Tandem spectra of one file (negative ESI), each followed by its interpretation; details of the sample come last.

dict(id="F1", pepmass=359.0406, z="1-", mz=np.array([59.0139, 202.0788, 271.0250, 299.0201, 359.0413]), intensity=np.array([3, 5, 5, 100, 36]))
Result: Ion formula C17H11O9-; adduct and structure open.

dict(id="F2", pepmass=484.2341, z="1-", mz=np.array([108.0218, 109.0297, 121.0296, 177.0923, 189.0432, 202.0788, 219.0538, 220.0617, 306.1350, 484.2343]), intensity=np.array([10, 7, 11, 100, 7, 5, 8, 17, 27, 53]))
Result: Best ion formula, uncertain: C27H34NO7-.
Peak formulas, by exact mass: 109.0297: C6H5O2- | 121.0296: C7H5O2- | 177.0923: C11H13O2- | 220.0617: C11H10NO4- | 306.1350: C16H20NO5- loss of C11H14O2 | 484.2343: C27H34NO7- precursor

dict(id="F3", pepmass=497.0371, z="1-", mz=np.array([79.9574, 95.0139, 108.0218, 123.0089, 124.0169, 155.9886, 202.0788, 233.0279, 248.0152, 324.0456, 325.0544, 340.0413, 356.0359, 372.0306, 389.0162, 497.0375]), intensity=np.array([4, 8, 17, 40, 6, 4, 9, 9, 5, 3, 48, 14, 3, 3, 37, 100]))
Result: Likely formula C24H18O8S2 ([M-H]-, ion C24H17O8S2-). Class: Benzene and substituted derivatives.
Peak formulas, by exact mass: 95.0139: C5H3O2- | 108.0218: C6H4O2-• | 124.0169: C6H4O3-• | 233.0279: C12H9O3S- | 248.0152: C12H8O4S-• | 325.0544: C18H13O4S- loss of C6H4O4S | 340.0413: C18H12O5S-• | 389.0162: C18H13O6S2- loss of C6H4O2 | 497.0375: C24H17O8S2- precursor
Chance of each structure for C24H18O8S2 [M-H]-: O=S(=O)(c1ccc(-c2ccc(S(=O)(=O)c3cc(O)ccc3O)cc2)cc1)c1cc(O)ccc1O: 0.10 | O=S(=O)(c1ccc(O)cc1)c1ccc(Oc2ccc(S(=O)(=O)c3ccc(O)c(O)c3)cc2)cc1 (in silico): 0.06 | other: 0.84
